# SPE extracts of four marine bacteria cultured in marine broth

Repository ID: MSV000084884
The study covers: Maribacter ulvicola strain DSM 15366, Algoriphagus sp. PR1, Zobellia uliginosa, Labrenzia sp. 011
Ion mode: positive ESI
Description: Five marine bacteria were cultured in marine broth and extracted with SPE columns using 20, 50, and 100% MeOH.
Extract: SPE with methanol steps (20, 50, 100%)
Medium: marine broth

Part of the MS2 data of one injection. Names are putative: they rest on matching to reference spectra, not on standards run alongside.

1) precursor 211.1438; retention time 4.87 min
{"peaks": [[59.050,18,"C3H7O+ (C8H12N2O lost)"],[70.066,19,"C4H8N+ (C7H11NO2 lost)"],[76.040,7,"C2H6NO2+ (C9H13N lost)"],[86.097,21,"C5H12N+ (C6H7NO2 lost)"],[87.044,9,"C4H7O2+ (C7H12N2 lost)"],[89.060,11],[98.060,8,"C5H8NO+ (C6H11NO lost)"],[107.049,9,"C7H7O+ (C4H12N2O lost)"],[107.070,2],[113.964,2],[117.091,2,"C6H13O2+ (C5H6N2 lost)"],[121.065,20,"C8H9O+ (C3H10N2O lost)"],[128.951,6],[133.086,7],[138.091,2,"C8H12NO+ (C3H7NO lost)"],[140.034,9],[146.029,2],[146.961,7],[147.969,9],[148.840,1],[153.066,2,"C7H9N2O2+ (C4H10 lost)"],[165.066,18],[165.980,2],[169.097,2,"C8H13N2O2+ (C3H6 lost)"],[170.985,14],[175.096,2],[180.102,6,"C10H14NO2+ (CH5N lost)"],[183.149,8,"C10H19N2O+ (CO lost)"],[195.123,10],[211.144,100,"precursor"]]}
Best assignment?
Ion formula C11H19N2O2+; adduct and structure open. Likely class: Carboxylic acids and derivatives.

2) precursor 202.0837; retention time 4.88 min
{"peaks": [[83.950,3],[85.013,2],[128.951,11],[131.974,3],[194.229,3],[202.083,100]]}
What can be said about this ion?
No confident match or formula.

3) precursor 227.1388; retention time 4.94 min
{"peaks": [[68.050,5,"C4H6N+ (C7H13NO3 lost)"],[70.066,2,"C4H8N+ (C7H11NO3 lost)"],[86.061,17,"C4H8NO+ (C7H11NO2 lost)"],[86.097,35,"C5H12N+ (C6H7NO3 lost)"],[114.055,4,"C5H8NO2+ (C6H11NO lost)"],[114.092,1],[136.112,2,"C9H14N+ (C2H5NO3 lost)"],[153.139,6,"C9H17N2+ (C2H2O3 lost)"],[181.133,10,"C10H17N2O+ (CH2O2 lost)"],[199.144,6,"C10H19N2O2+ (CO lost)"],[209.128,3,"C11H17N2O2+ (H2O lost)"],[227.139,100,"precursor"]]}
Identity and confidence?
Ion C11H19N2O3+, likely [M+H]+ of C11H18N2O3; structure open. Likely class: Carboxylic acids and derivatives.
Candidates for C11H18N2O3 [M+H]+, with the chance of each: CC(C)CC1NC(=O)C2C(O)CCN2C1=O 27%; cyclo(L-Leu-L-4-Hyp), CC(C)CC1NC(=O)C2CC(O)CN2C1=O 12%; cyclo(2-Hydroxy-Pro-Leu), CC(C)CC1NC(=O)C2(O)CCCN2C1=O 9%; CCC(C)C1NC(=O)C2C(O)CCN2C1=O 6%; CC(C)CC1N=C(O)C2CCC(O)N2C1=O 6%; not listed 40%

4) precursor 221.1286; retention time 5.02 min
{"peaks": [[121.065,100,"C8H9O+ (C4H8N2O lost)"],[122.068,3],[138.091,24,"C8H12NO+ (C4H5NO lost)"],[180.102,50,"C10H14NO2+ (C2H3N lost)"],[181.106,2]]}
Which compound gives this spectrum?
Ion formula C12H17N2O2+; adduct and structure open.

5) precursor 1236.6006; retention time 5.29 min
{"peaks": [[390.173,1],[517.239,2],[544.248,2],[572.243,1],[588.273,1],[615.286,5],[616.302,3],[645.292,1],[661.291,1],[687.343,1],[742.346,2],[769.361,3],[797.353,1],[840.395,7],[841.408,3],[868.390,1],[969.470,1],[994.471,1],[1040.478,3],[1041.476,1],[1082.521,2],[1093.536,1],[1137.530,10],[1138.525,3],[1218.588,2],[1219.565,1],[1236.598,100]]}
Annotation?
No annotation.

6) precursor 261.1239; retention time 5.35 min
{"peaks": [[68.050,21,"C4H6N+ (C10H11NO3 lost)"],[70.066,7,"C4H8N+ (C10H9NO3 lost)"],[86.061,39,"C4H8NO+ (C10H9NO2 lost)"],[120.081,86,"C8H10N+ (C6H7NO3 lost)"],[121.084,4],[147.044,4,"C9H7O2+ (C5H10N2O lost)"],[170.068,2],[170.096,3,"C12H12N+ (C2H5NO3 lost)"],[187.123,13,"C12H15N2+ (C2H2O3 lost)"],[188.091,2],[214.098,3],[215.118,28,"C13H15N2O+ (CH2O2 lost)"],[219.112,4,"C12H15N2O2+ (C2H2O lost)"],[233.128,11,"C13H17N2O2+ (CO lost)"],[243.114,5,"C14H15N2O2+ (H2O lost)"],[261.123,100,"precursor"]]}
What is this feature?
Ion formula C14H17N2O3+; adduct and structure open. Likely class: Carboxylic acids and derivatives.

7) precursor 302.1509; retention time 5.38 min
{"peaks": [[70.066,21],[86.061,4],[86.097,4],[114.055,22],[116.071,23],[120.081,7],[125.071,3],[130.065,11],[132.081,20,"C9H10N+ (C7H10N2O3 lost)"],[144.081,15,"C10H10N+ (C6H10N2O3 lost)"],[159.092,100,"C10H11N2+ (C6H9NO3 lost)"],[160.095,6],[170.060,25,"C11H8NO+ (C5H12N2O2 lost)"],[171.063,3],[171.077,9],[172.075,6],[257.128,6,"C15H17N2O2+ (CH3NO lost)"],[261.123,17],[283.107,9],[284.111,4],[285.123,86,"C16H17N2O3+ (NH3 lost)"],[286.126,9],[302.150,21,"precursor"]]}
Annotation?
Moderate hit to trp-pro, NC(Cc1c[nH]c2ccccc12)C(=O)N1CCCC1C(=O)O; C16H19N3O3 as [M+H]+. The formula is firmer than the structure. Class: Organic acids and derivatives / Carboxylic acids and derivatives.

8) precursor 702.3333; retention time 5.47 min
{"peaks": [[70.029,5,"C3H4NO+"],[70.066,22,"C4H8N+"],[86.061,7,"C4H8NO+"],[86.097,100,"C5H12N+"],[127.051,12,"C5H7N2O2+"],[127.086,4],[132.066,29,"C5H10NO3+"],[143.117,6,"C7H15N2O+"],[145.060,8,"C5H9N2O3+"],[155.081,4],[171.076,4],[173.056,10],[190.083,4],[197.128,4],[240.134,9,"C11H18N3O3+"],[241.118,19,"C11H17N2O4+"],[245.150,5],[258.145,15],[268.129,4],[286.139,21,"C12H20N3O5+"],[308.197,6,"C16H26N3O3+"],[354.202,7],[401.164,4],[412.183,4],[417.193,5],[430.195,6],[440.177,4],[458.187,18],[496.240,4],[507.256,3],[525.266,8],[543.276,15],[553.260,10],[571.271,25,"C24H39N6O10+ (C5H9NO3 lost)"],[572.271,6],[702.329,5,"precursor"]]}
Best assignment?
Ion C29H48N7O13+, likely [M+H]+ of C29H47N7O13; structure open. Likely class: Carboxylic acids and derivatives.

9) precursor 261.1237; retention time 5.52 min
{"peaks": [[68.050,2],[86.060,25],[114.055,12,"C5H8NO2+ (C9H9NO lost)"],[120.081,75,"C8H10N+ (C6H7NO3 lost)"],[121.084,4],[170.068,4],[233.128,5,"C13H17N2O2+ (CO lost)"],[261.123,100,"precursor"]]}
Best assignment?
[M+H]+ of C14H16N2O3. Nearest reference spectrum cyclo(Phe-4-Hyp), c1(CC2NC(=O)C3CC(O)CN3C2=O)ccccc1; the fit is partial, so an isomer is as likely. The isomer cyclo(-L-Phe-D-6-Hyp) (O=C1C(Cc2ccccc2)NC(=O)C2(O)CCCN12) fits about as well. Compound class: Organic acids and derivatives > Carboxylic acids and derivatives.

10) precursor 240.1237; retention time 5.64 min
{"peaks": [[73.029,15,"C3H5O2+ (C9H13NO2 lost)"],[84.056,12],[89.060,23,"C4H9O2+ (C8H9NO2 lost)"],[97.052,8],[110.035,3],[110.061,6,"C6H8NO+ (C6H10O3 lost)"],[126.067,4],[128.046,17],[130.087,3],[133.086,13,"C6H13O3+ (C6H5NO lost)"],[159.044,5,"C10H7O2+ (C2H11NO2 lost)"],[166.086,100,"C9H12NO2+ (C3H6O2 lost)"],[167.070,52,"C9H11O3+ (C3H7NO lost)"],[168.074,3],[176.035,3],[184.097,55,"C9H14NO3+ (C3H4O lost)"],[194.129,5],[195.123,18],[199.052,5],[205.170,15],[218.010,3],[222.113,17,"C12H16NO3+ (H2O lost)"],[222.159,27],[240.122,40,"precursor"]]}
Best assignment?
Ion C12H18NO4+, likely [M+H]+ of C12H17NO4; structure open.
Candidates for C12H17NO4 [M+H]+, with the chance of each: Methyldopate, CCOC(=O)C(C)(N)Cc1ccc(O)c(O)c1 43%; not listed 57%

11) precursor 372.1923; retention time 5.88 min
{"peaks": [[70.066,38,"C4H8N+"],[72.094,3],[84.081,19,"C5H10N+"],[86.060,2],[86.097,8,"C5H12N+"],[116.071,4,"C5H10NO2+"],[120.081,4,"C8H10N+"],[128.071,47,"C6H10NO2+"],[130.065,2],[132.081,92,"C9H10N+"],[133.085,4],[201.139,100,"C13H17N2+ (C7H9NO4 lost)"],[202.143,8],[211.144,4,"C11H19N2O2+ (C9H7NO2 lost)"],[213.123,2],[229.133,49,"C14H17N2O+ (C6H9NO3 lost)"],[230.137,3],[243.077,2],[257.128,86,"C15H17N2O2+ (C5H9NO2 lost)"],[257.153,4],[258.130,5],[275.139,25,"C15H19N2O3+ (C5H7NO lost)"],[372.193,28,"precursor"]]}
Identity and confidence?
Ion C20H26N3O4+, likely [M+H]+ of C20H25N3O4; structure open. Likely class: Carboxylic acids and derivatives.

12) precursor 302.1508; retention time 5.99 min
{"peaks": [[69.034,9,"C4H5O+"],[70.066,23,"C4H8N+"],[72.081,12,"C4H10N+"],[82.066,9,"C5H8N+"],[84.081,51,"C5H10N+"],[86.060,24,"C4H8NO+"],[86.097,11,"C5H12N+"],[120.081,21,"C8H10N+ (C8H10N2O3 lost)"],[121.065,7,"C8H9O+ (C8H11N3O2 lost)"],[128.071,41,"C6H10NO2+ (C10H10N2O lost)"],[130.065,29,"C9H8N+ (C7H12N2O3 lost)"],[132.066,44,"C5H10NO3+ (C11H10N2 lost)"],[141.102,23,"C7H13N2O+ (C9H7NO2 lost)"],[146.060,8,"C9H8NO+ (C7H12N2O2 lost)"],[157.077,16],[157.097,37,"C7H13N2O2+ (C9H7NO lost)"],[158.060,10,"C10H8NO+ (C6H12N2O2 lost)"],[169.097,10,"C8H13N2O2+ (C8H7NO lost)"],[175.087,29,"C10H11N2O+ (C6H9NO2 lost)"],[199.086,8,"C12H11N2O+ (C4H9NO2 lost)"],[228.089,7],[229.133,24,"C14H17N2O+ (C2H3NO2 lost)"],[240.102,19,"C15H14NO2+ (CH6N2O lost)"],[241.098,8,"C14H13N2O2+ (C2H7NO lost)"],[243.112,10,"C14H15N2O2+ (C2H5NO lost)"],[245.127,9],[255.113,21,"C15H15N2O2+ (CH5NO lost)"],[256.143,35,"C15H18N3O+ (CH2O2 lost)"],[257.094,11],[261.123,40,"C14H17N2O3+ (C2H3N lost)"],[273.123,22,"C15H17N2O3+ (CH3N lost)"],[274.127,7],[274.156,8,"C15H20N3O2+ (CO lost)"],[284.139,100,"C16H18N3O2+ (H2O lost)"],[285.121,68],[302.151,75,"precursor"]]}
Which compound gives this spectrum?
Ion formula C16H20N3O3+; adduct and structure open.

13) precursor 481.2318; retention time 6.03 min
{"peaks": [[60.045,10,"C2H6NO+"],[70.066,24,"C4H8N+"],[70.999,8],[72.081,3],[84.081,6,"C5H10N+"],[86.060,7,"C4H8NO+"],[86.097,29,"C5H12N+"],[88.040,4,"C3H6NO2+"],[116.071,4,"C5H10NO2+"],[120.081,16,"C8H10N+"],[141.102,3],[166.086,37,"C9H12NO2+"],[183.113,3],[201.123,100,"C9H17N2O3+"],[202.126,3],[207.113,12,"C11H15N2O2+"],[213.124,2],[229.118,36,"C10H17N2O4+"],[235.108,7,"C12H15N2O3+"],[253.118,52,"C12H17N2O4+"],[298.140,4],[316.150,25,"C13H22N3O6+ (C9H11NO2 lost)"],[463.218,7,"C22H31N4O7+ (H2O lost)"]]}
Identity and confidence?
Ion C22H33N4O8+, likely [M+H]+ of C22H32N4O8; structure open. Likely class: Polypeptides.
Candidates for C22H32N4O8 [M+H]+, with the chance of each: CC(C)CC(NC(=O)C(N)CC(=O)O)C(=O)NC(CO)C(=O)NC(Cc1ccccc1)C(=O)O (in silico) 8%; CCC(C)C(NC(=O)C(N)CC(=O)O)C(=O)NC(CO)C(=O)NC(Cc1ccccc1)C(=O)O (in silico) 6%; not listed 86%

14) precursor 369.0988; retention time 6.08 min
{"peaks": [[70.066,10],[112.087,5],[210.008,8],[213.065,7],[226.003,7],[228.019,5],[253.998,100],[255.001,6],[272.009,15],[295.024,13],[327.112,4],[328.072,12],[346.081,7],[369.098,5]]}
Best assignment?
Unassigned.

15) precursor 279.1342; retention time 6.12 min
{"peaks": [[61.029,2],[72.081,6,"C4H10N+"],[73.085,2],[84.056,7],[149.023,9,"C8H5O3+ (C6H14N2O lost)"],[172.099,2],[173.107,7,"C11H13N2+ (C3H6O4 lost)"],[185.107,4,"C12H13N2+ (C2H6O4 lost)"],[189.102,9,"C11H13N2O+ (C3H6O3 lost)"],[197.107,6,"C13H13N2+ (CH6O4 lost)"],[199.086,10,"C12H11N2O+ (C2H8O3 lost)"],[201.102,89,"C12H13N2O+ (C2H6O3 lost)"],[202.106,8],[215.117,14,"C13H15N2O+ (CH2O2 + H2O lost)"],[225.102,4,"C14H13N2O+ (3 H2O lost)"],[231.112,6,"C13H15N2O2+ (CH4O2 lost)"],[243.112,33,"C14H15N2O2+ (2 H2O lost)"],[244.116,2],[260.187,9],[261.123,29,"C14H17N2O3+ (H2O lost)"],[261.190,2],[279.133,100,"precursor"]]}
Annotation?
Ion C14H19N2O4+, likely [M+H]+ of C14H18N2O4; structure open.

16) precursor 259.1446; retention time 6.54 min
{"peaks": [[86.097,3],[105.070,27,"C8H9+ (C7H10N2O2 lost)"],[115.061,3],[130.065,5,"C9H8N+ (C6H11NO2 lost)"],[130.086,4],[168.081,6,"C12H10N+ (C3H9NO2 lost)"],[182.097,18,"C13H12N+ (C2H7NO2 lost)"],[186.127,22,"C13H16N+ (C2H3NO2 lost)"],[188.071,13,"C11H10NO2+ (C4H9N lost)"],[196.112,38,"C14H14N+ (CH5NO2 lost)"],[205.756,4],[224.108,5,"C15H14NO+ (H2O + NH3 lost)"],[229.060,3],[241.096,3],[242.117,100,"C15H16NO2+ (NH3 lost)"],[243.120,11],[259.145,52,"precursor"]]}
Which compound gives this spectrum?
Ion formula C15H19N2O2+; adduct and structure open.

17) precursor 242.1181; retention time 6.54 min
{"peaks": [[69.071,9,"C5H9+ (C10H7NO2 lost)"],[97.053,1],[145.101,1,"C11H13+ (C4H3NO2 lost)"],[146.060,6,"C9H8NO+ (C6H8O lost)"],[158.060,8,"C10H8NO+ (C5H8O lost)"],[172.075,1,"C11H10NO+ (C4H6O lost)"],[172.112,6,"C12H14N+ (C3H2O2 lost)"],[185.083,1],[196.111,1],[200.107,30,"C13H14NO+ (C2H2O lost)"],[201.110,2],[214.122,14,"C14H16NO+ (CO lost)"],[215.126,1],[242.117,100,"precursor"]]}
Best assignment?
Ion formula C15H16NO2+; adduct and structure open. Co-elutes with 16, which gives this ion as a fragment: possibly formed in the source.

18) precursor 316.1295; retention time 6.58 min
{"peaks": [[86.097,3],[95.061,10,"C5H7N2+"],[120.081,9,"C8H10N+ (C8H8N2O4 lost)"],[123.055,25,"C6H7N2O+ (C10H11NO3 lost)"],[128.107,7],[129.029,4],[130.065,2],[151.050,100,"C7H7N2O2+ (C9H11NO2 lost)"],[152.053,3],[166.086,3],[175.039,3],[187.039,4],[188.071,2],[248.050,3],[316.130,21,"precursor"]]}
What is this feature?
Ion C16H18N3O4+, likely [M+H]+ of C16H17N3O4; structure open. Likely class: Carboxylic acids and derivatives.
Candidates for C16H17N3O4 [M+H]+, with the chance of each: NNc1cc(O)ccc1C(=O)NC(Cc1ccccc1)C(=O)O (in silico) 8%; Nc1ccc(=O)n(CC(=O)NC(Cc2ccccc2)C(=O)O)c1 (in silico) 6%; Nc1cc(N)c(O)c(C(=O)NC(Cc2ccccc2)C(=O)O)c1 (in silico) 3%; not listed 83%
